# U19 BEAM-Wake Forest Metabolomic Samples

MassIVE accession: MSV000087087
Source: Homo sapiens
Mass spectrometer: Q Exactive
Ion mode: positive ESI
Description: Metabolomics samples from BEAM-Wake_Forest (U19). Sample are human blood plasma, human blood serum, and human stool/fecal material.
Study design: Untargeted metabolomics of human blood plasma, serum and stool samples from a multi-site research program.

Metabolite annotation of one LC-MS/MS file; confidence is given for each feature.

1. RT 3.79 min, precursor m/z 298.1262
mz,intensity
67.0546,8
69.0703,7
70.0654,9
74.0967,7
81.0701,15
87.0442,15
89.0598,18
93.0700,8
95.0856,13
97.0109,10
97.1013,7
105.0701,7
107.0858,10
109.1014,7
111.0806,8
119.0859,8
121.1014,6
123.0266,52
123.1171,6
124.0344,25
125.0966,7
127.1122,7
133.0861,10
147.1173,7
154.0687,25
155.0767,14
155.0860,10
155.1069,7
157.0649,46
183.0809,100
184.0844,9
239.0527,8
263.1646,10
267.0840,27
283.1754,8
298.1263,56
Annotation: Assigned ions: 183.0809 C13H11O+, 123.0266 C7H7S+. [M+H]+ of C18H19NOS: Duloxetine, CNCCC(Oc1cccc2ccccc12)c1cccs1, or an isomer much like it. Likely class: Naphthalenes. (p = 0.91).
Possible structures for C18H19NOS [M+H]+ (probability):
  Duloxetine, CNCCC(Oc1cccc2ccccc12)c1cccs1: 0.26
  N-methyl-3-naphthalen-1-yloxy-3-thiophen-3-ylpropan-1-amine, CNCCC(Oc1cccc2ccccc12)c1ccsc1: 0.05
  none of these: 0.69

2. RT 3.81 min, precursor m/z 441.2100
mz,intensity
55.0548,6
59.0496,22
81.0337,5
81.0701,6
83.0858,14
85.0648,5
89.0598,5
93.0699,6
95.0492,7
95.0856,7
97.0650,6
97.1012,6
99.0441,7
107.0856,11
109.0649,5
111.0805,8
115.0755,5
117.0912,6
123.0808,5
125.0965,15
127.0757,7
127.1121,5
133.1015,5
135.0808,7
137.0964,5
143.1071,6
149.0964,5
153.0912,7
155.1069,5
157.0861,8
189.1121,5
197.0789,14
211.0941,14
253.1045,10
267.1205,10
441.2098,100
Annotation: Ion C20H34NaO9+, likely [M+Na]+ of C20H34O9; structure open. (p = 0.92)

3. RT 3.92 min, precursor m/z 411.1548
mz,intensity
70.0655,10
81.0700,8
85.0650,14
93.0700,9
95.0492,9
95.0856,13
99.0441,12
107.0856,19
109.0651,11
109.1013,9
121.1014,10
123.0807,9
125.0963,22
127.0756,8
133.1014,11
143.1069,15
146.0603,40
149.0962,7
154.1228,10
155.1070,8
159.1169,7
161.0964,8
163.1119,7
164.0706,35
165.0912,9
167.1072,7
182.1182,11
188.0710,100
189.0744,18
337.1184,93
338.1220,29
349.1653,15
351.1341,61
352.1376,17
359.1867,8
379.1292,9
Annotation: Assigned ions: 351.1341 C20H19N2O4+, 337.1184 C19H17N2O4+, 188.0710 C11H10NO2+, 164.0706 C9H10NO2+, 146.0603 C9H8NO+, 125.0963 C8H13O+. The ion is C22H23N2O6+. (p = 0.99)

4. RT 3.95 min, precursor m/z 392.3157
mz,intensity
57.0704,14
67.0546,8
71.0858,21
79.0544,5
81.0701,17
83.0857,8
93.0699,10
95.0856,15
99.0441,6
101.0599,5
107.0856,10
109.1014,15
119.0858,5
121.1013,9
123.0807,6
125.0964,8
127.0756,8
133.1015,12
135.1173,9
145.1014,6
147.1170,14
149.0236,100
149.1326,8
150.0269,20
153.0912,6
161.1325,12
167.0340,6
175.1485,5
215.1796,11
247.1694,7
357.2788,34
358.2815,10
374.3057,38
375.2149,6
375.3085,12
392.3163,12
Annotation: Fragment formulas: 374.3057 C24H40NO2+, 357.2788 C24H37O2+, 149.0236 C8H5O3+, 109.1014 C8H13+, 81.0701 C6H9+, 71.0858 C5H11+. The ion is C24H42NO3+. Likely class: Steroids and steroid derivatives. (p = 0.98)

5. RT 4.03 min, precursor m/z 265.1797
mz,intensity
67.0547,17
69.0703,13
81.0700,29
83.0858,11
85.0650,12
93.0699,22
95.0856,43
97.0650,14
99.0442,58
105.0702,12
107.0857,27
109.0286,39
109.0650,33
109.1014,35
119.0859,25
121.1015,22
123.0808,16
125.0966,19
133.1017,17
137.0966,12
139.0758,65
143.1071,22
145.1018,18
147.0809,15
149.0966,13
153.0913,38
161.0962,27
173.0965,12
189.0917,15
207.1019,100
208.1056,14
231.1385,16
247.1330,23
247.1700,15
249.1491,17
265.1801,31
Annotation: The ion is C16H25O3+. May be an in-source fragment. (p = 1.00)

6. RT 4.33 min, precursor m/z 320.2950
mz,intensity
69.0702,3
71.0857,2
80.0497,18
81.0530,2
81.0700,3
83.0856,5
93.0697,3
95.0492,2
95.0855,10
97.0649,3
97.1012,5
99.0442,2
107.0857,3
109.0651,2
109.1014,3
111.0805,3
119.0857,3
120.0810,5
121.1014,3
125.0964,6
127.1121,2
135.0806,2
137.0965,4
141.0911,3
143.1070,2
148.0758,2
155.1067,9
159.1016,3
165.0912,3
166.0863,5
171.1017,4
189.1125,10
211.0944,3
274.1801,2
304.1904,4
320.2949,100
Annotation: The ion is C21H38NO+. (p = 0.96)

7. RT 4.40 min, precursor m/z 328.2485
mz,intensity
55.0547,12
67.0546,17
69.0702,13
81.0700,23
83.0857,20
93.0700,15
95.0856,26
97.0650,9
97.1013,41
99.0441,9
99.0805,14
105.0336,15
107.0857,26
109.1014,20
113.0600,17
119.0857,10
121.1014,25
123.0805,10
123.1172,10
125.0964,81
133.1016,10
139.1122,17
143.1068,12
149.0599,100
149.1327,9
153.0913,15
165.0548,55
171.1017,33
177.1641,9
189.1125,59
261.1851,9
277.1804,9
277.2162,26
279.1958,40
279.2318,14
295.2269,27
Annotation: Peaks explained: 189.1125 C9H17O4+, 149.0599 C9H9O2+, 125.0964 C8H13O+. The ion is C18H34NO4+. (p = 1.00)

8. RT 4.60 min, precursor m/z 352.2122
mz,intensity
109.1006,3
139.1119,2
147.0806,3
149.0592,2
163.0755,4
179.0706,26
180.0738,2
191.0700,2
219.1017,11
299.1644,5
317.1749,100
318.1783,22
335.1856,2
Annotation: Assigned ions: 317.1749 C19H25O4+, 299.1644 C19H23O3+, 219.1017 C13H15O3+, 179.0706 C10H11O3+, 163.0755 C10H11O2+. Ion C19H30NO5+, likely [M+NH4]+ of C19H26O5; structure open. (p = 0.98)

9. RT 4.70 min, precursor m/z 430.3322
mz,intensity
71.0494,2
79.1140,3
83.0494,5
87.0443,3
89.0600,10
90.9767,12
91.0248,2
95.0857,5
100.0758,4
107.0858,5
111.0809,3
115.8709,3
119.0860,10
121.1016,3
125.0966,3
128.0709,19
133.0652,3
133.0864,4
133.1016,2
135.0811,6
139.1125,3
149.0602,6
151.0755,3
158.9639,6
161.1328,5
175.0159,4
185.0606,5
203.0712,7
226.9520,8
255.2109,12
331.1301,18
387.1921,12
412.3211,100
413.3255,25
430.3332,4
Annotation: Peaks explained: 412.3211 C27H42NO2+, 255.2109 C19H27+, 128.0709 C6H10NO2+, 119.0860 C9H11+. The ion is C27H44NO3+. (p = 1.00)

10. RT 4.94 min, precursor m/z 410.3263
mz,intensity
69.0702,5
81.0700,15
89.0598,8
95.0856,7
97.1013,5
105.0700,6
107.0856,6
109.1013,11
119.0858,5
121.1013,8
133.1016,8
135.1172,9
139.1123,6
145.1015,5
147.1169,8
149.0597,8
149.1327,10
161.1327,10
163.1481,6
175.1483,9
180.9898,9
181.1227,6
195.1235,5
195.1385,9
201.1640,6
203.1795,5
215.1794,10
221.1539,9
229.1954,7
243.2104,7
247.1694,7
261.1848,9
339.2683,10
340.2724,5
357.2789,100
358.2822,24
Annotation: Ion C24H44NO4+, likely [M+NH4]+ of C24H40O4; structure open. Likely class: Steroids and steroid derivatives. (p = 0.98).
Possible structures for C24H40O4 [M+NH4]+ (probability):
  CC(CCC(=O)O)C1CCC2C3CCC4CC(O)CCC4(C)C3C(O)CC12C: 0.07
  Deoxycholic acid, CC(CCC(=O)O)C1CCC2C3CCC4CC(O)CCC4(C)C3CC(O)C12C: 0.06
  ChenoDeoxyCholic acid, CC(CCC(=O)O)C1CCC2C3C(O)CC4CC(O)CCC4(C)C3CCC12C: 0.04
  Hyodeoxycholic acid, CC(CCC(=O)O)C1CCC2C3CC(O)C4CC(O)CCC4(C)C3CCC12C: 0.04
  none of these: 0.79

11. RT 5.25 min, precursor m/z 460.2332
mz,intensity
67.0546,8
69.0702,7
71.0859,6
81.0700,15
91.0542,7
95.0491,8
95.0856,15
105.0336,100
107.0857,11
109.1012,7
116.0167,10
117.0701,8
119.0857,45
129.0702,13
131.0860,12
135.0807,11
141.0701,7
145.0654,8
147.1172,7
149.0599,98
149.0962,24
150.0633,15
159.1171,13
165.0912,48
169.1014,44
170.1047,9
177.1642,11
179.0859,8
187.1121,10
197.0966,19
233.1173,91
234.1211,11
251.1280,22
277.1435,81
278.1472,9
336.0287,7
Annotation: Fragment formulas: 277.1435 C16H21O4+, 233.1173 C14H17O3+, 149.0599 C9H9O2+, 105.0336 C7H5O+. Ion C25H34NO7+, likely [M+NH4]+ of C25H30O7; structure open. (p = 0.92)

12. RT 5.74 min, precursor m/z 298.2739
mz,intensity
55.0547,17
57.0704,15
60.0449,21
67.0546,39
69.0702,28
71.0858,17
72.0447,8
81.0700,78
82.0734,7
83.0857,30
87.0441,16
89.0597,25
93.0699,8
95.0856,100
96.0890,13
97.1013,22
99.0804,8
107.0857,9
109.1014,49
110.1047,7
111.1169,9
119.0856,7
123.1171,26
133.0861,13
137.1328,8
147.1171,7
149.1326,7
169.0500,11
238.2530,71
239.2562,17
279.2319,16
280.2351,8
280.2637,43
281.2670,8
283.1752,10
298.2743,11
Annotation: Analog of 3-deoxy sphingosine (CCCCCCCCCCCCCC=CCC(N)CO); mass difference +13.9793, +O -H2. So [M+H]+ of C18H35NO2. Treat the relationship as a lead only.

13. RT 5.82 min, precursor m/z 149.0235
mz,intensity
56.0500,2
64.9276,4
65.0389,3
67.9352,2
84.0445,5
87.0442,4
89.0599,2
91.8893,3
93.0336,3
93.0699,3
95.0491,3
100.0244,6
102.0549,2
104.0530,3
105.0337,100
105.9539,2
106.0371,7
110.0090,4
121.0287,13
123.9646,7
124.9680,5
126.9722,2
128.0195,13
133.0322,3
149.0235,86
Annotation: The ion is C8H5O3+. (p = 1.00)

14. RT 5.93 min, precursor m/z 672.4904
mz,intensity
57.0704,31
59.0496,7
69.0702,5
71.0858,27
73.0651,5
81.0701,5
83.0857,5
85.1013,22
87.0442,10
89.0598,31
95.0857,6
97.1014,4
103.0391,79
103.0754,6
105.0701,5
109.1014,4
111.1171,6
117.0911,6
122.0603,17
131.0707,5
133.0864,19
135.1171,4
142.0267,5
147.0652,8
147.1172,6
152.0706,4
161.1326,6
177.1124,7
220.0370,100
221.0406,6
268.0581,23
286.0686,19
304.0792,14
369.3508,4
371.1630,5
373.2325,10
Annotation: Ion C33H70NO12+, likely [M+NH4]+ of C33H66O12; structure open. (p = 0.90).
Possible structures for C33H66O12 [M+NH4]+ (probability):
  CCCCCCCCCCCCCOCCOCCOCCOCCOCCOCCOCCOCCOCCOCC(=O)O: 0.52
  none of these: 0.48

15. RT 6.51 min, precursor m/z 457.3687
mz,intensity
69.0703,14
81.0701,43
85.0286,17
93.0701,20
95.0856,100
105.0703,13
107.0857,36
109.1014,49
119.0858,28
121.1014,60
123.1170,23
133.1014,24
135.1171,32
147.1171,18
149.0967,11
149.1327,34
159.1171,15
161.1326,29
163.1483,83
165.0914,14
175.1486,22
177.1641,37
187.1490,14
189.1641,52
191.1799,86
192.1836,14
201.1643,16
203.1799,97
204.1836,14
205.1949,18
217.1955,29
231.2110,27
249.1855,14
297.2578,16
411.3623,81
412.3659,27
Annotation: Fragments: 203.1799 C15H23+, 191.1799 C14H23+, 95.0856 C7H11+. Ion C30H49O3+, likely [M+H]+ of C30H48O3; structure open. Likely class: Prenol lipids. (p = 0.96).
Possible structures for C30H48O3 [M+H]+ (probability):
  Oleanolic acid, CC1(C)CCC2(C(=O)O)CCC3(C)C(=CCC4C5(C)CCC(O)C(C)(C)C5CCC43C)C2C1: 0.30
  Ursolic acid, CC1CCC2(C(=O)O)CCC3(C)C(=CCC4C5(C)CCC(O)C(C)(C)C5CCC43C)C2C1C: 0.15
  CC(C)=C1CCC2(C(=O)O)CCC3(C)C(CCC4C5(C)CCC(O)C(C)(C)C5CCC43C)C12: 0.08
  28-oxoallobetulin, CC1(C)CCC23CCC4(C)C(CCC5C6(C)CCC(O)C(C)(C)C6CCC54C)C2C1OC3=O: 0.04
  Maprounic acid, CC1(C)CCC2(C(=O)O)CC=C3C(C)(CCC4C3(C)CCC3C(C)(C)C(O)CCC43C)C2C1: 0.03
  none of these: 0.40

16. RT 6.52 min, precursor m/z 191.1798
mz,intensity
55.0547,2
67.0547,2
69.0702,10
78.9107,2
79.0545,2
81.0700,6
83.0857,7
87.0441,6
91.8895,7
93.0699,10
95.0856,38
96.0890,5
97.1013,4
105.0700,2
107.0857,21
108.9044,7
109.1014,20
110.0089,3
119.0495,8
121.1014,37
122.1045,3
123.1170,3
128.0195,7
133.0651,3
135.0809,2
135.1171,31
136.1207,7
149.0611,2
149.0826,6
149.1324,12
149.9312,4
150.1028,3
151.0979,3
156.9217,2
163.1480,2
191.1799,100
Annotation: The ion is C14H23+. (p = 1.00)

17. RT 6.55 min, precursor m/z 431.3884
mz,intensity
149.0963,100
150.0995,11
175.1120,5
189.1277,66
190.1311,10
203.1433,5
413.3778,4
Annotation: The ion is C29H51O2+. Likely class: Prenol lipids. (p = 1.00)

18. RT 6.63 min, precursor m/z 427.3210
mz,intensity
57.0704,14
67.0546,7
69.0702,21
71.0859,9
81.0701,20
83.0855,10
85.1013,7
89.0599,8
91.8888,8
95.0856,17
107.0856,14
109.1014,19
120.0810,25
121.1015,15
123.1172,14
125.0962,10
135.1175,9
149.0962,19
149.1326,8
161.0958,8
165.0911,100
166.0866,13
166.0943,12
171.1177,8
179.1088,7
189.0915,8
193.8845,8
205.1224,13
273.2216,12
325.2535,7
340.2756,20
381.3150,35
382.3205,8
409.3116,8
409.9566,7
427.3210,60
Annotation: Precursor ion composition C28H43O3+; no structure assigned.
